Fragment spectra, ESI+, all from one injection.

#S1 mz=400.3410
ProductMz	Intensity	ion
85.0289	1000	C4H5O2+
400.3376	492	C23H46NO4+ (precursor)
60.0786	98
198.0491	98
239.2272	98
Annotation?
Composition C23H46NO4+; not identified further. Likely class: Fatty Acyls. (p = 0.99). tR 2.6 min.

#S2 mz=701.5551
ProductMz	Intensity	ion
184.0722	1000	C5H15NO4P+
639.3905	72
683.5449	72	C39H76N2O5P+
698.3901	72
86.0921	36
311.2566	36
337.2744	36
391.2936	36
515.3666	36
517.3687	36
518.3889	36
518.4177	36
639.4366	36
642.3253	36
642.3680	36
642.4286	36
698.4235	36
Best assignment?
sphingomyelin; SM 34:2;O2; C39H77N2O6P; [M+H]+. Sum composition; the individual chains are not resolved. tR 2.6 min.

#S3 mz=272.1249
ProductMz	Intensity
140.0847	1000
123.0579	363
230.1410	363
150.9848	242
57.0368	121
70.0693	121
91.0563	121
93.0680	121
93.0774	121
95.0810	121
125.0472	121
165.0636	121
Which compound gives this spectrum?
Not annotated. tR 2.6 min.

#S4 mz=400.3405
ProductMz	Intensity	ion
85.0276	1000	C4H5O2+
400.3460	356	C23H46NO4+ (precursor)
60.0808	124	C3H10N+
297.2858	93
341.2655	93	C20H37O4+
144.1064	62
296.2908	62
341.2500	62
57.0346	31
198.0511	31
239.2250	31
239.2402	31
257.2462	31
305.9959	31
Best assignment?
Composition C23H46NO4+; not identified further. Likely class: Fatty Acyls. (p = 1.00). tR 2.6 min.

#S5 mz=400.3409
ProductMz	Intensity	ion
85.0289	1000	C4H5O2+
400.3376	619	C23H46NO4+ (precursor)
60.0808	142	C3H10N+
341.2837	84
239.2446	50
57.0675	34
144.0946	34
239.2250	34
Which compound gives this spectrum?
Composition C23H46NO4+; not identified further. Likely class: Fatty Acyls. (p = 1.00). tR 2.7 min.

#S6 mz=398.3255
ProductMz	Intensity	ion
85.0289	1000	C4H5O2+
398.3243	471	C23H44NO4+ (precursor)
60.0797	167	C3H10N+
144.1048	84
219.2184	84
339.2412	84
339.2620	84
57.0315	42
81.0708	42	C6H9+
95.0797	42
121.1001	42	C9H13+
184.0666	42
237.2059	42
237.2362	42
255.1568	42	C14H23O4+
297.2108	42
What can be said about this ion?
Composition C23H44NO4+; not identified further. Likely class: Fatty Acyls. (p = 1.00). tR 2.7 min.

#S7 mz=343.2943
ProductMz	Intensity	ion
240.2325	1000	C15H30NO+
183.1773	110
165.0654	55
183.1849	55	C11H23N2+
184.0608	55
Best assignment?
Composition C19H39N2O3+; not identified further. Likely class: Carboxylic acids and derivatives. (p = 1.00). tR 2.7 min.

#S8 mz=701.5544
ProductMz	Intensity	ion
184.0723	1000	C5H15NO4P+
104.1072	33
125.0032	33
Identity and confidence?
Fragments are those of a sphingomyelin. Mass fits SM 34:2;O2, C39H77N2O6P, as [M+H]+. tR 2.7 min.

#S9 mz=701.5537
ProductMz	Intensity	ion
184.0762	1000	C12H10NO+
701.5620	203	C39H78N2O6P+ (precursor)
683.5308	22
683.5749	22
Annotation?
Likely formula C39H77N2O6P ([M+H]+, ion C39H78N2O6P+). Likely class: Sphingolipids. (p = 0.96). tR 2.7 min.

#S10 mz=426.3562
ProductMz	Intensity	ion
85.0276	1000	C4H5O2+
426.3529	783	C25H48NO4+ (precursor)
60.0808	181	C3H10N+
265.2571	79
69.0707	47	C5H9+
144.1015	47	C7H14NO2+
184.0743	47
241.1417	47
255.1591	47	C14H23O4+
283.1936	47
367.2661	47
57.0708	32	C4H9+
83.0887	32
109.1037	32
121.1033	32
123.1157	32
135.1119	32
181.1594	32
247.2329	32
247.2417	32	C18H31+
269.1551	32
269.1713	32
Which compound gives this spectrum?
Tentative: CAR 18:1 (C25H47NO4, [M+H]+). Class: acylcarnitine. tR 2.7 min.

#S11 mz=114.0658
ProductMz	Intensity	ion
44.0504	1000	C2H6N+
43.0323	119
Which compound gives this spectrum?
Composition C4H8N3O+; not identified further. May be an in-source fragment. (p = 1.00). tR 2.8 min.

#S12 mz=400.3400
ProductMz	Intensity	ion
85.0277	1000	C4H5O2+
400.3352	415
341.2737	137
60.0797	109	C3H10N+
239.2340	54
144.0998	53
83.0823	28
57.0697	21
85.1015	21
95.0852	21
109.1038	21
Which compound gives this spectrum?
Composition C23H46NO4+; not identified further. Likely class: Fatty Acyls. (p = 1.00). tR 2.8 min.

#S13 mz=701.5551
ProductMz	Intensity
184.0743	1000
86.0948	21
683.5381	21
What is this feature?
Level 3: SM 34:2;O2 | C39H77N2O6P | [M+H]+. tR 2.8 min.

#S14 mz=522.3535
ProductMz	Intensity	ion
184.0761	1000	C12H10NO+
104.1086	264
522.3544	219	C26H53NO7P+ (precursor)
504.3567	73
86.0961	34	C5H12N+
What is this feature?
Lipid LPC 18:1 (C26H52NO7P, [M+H]+), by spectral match. The chain is known only by its carbons and double bonds. Compound class: lysophosphatidylcholine. tR 2.8 min.

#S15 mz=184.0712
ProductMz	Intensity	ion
86.0974	1000	C5H12N+
125.0001	709	C2H6O4P+
98.9830	537	H4O4P+
71.0739	338
45.0342	147	C2H5O+
80.9747	82	H2O3P+
56.0509	73
104.1072	65	C5H14NO+
166.0726	65
60.0797	52	C3H10N+
57.0304	39
70.0623	39
166.0582	39
184.0723	39	C5H15NO4P+ (precursor)
42.0352	26
58.0644	26
Best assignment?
Composition C5H15NO4P+; not identified further. (p = 0.92). tR 2.9 min.

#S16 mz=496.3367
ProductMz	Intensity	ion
184.0763	1000	C12H10NO+
104.1044	375
496.3418	186	C24H51NO7P+ (precursor)
478.3101	82
86.0961	45	C5H12N+
124.9971	22
133.0812	22
136.0577	22
313.2783	22
Which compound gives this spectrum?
Lipid LPC 16:0 (C24H51NO7P, [M]+), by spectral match. (lysophosphatidylcholine). tR 2.9 min.

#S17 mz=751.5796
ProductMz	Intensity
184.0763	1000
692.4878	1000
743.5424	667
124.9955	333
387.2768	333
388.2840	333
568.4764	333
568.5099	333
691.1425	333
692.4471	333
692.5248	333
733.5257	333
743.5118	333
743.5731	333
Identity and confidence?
No confident match or formula. tR 2.9 min.

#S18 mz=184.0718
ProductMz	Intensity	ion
125.0001	1000	C2H6O4P+
86.0974	919	C5H12N+
98.9830	595	H4O4P+
71.0716	417
60.0808	106	C3H10N+
80.9722	82	H2O3P+
45.0352	65
166.0618	61	C5H13NO3P+
56.0478	40
104.1029	35
57.0336	28
58.0634	21
184.0685	21
Which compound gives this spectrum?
Composition C5H15NO4P+; not identified further. May be an in-source fragment. (p = 1.00). tR 2.9 min.

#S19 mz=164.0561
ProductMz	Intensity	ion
119.0337	1000	C5H3N4+
121.0506	505	C5H5N4+
92.0243	404	C4H2N3+
147.0310	303
94.0411	202
65.0096	101
92.0459	101
96.0508	101
119.0629	101
136.0608	101	C5H6N5+
Best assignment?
Composition C6H6N5O+; not identified further. (p = 0.98). tR 2.9 min.

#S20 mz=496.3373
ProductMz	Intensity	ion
184.0760	1000	C12H10NO+
104.1071	335	C5H14NO+
478.3218	61
86.0960	46	C5H12N+
313.2754	37
258.0989	29
60.0829	22
Identity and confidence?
LPC 16:0, C24H50NO7P, [M+H]+ (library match). Compound class: lysophosphatidylcholine. tR 3.0 min.

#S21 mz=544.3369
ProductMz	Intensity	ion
184.0741	1000
104.1071	390	C5H14NO+
526.3151	66
86.0947	40
124.9906	27
136.0641	27
258.1056	27
409.1352	27
What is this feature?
Lipid: LPC 20:4 (C28H50NO7P, [M+H]+). tR 3.0 min.

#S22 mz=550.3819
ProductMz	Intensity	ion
184.0741	1000
104.1057	213	C5H14NO+
480.3462	118	C24H51NO6P+
532.3544	89
86.0960	59	C5H12N+
480.3184	59
136.0657	30
177.0371	30
185.0707	30
256.8159	30
389.0509	30
Identity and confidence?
[M+H]+ of LPC 20:1, C28H56NO7P. (p = 0.91). tR 3.0 min.

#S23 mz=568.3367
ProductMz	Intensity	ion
184.0724	1000
104.1058	153	C5H14NO+
550.3235	45	C28H50NNaO6P+
What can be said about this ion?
Composition C28H52NNaO7P+; not identified further. Likely class: Glycerophospholipids. Another ion of the same compound would help confirm this. (p = 0.98). tR 3.0 min.

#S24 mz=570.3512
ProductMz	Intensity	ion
184.0724	1000	C5H15NO4P+
104.1058	321	C5H14NO+
552.3395	66	C30H51NO6P+
186.0740	49
552.3726	41
185.0824	36
86.0922	22
371.2329	22
Best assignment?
[M+H]+ of LPC 22:5, C30H52NO7P (rule-based lipid annotation). tR 3.0 min.

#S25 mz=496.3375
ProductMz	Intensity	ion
184.0723	1000	C5H15NO4P+
104.1072	399	C5H14NO+
496.3350	157	C24H51NO7P+ (precursor)
478.3188	78
86.0974	47	C5H12N+
258.1080	35
Identity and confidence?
[M+H]+ of LPC 16:0, C24H50NO7P (rule-based lipid annotation). tR 3.0 min.

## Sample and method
Source: Homo sapiens
MS platform: ABI Sciex 6600 TripleTOF
Material: Cultured cells
Strain: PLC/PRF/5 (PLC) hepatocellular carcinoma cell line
Genotype: circLARP2 knockout
Sample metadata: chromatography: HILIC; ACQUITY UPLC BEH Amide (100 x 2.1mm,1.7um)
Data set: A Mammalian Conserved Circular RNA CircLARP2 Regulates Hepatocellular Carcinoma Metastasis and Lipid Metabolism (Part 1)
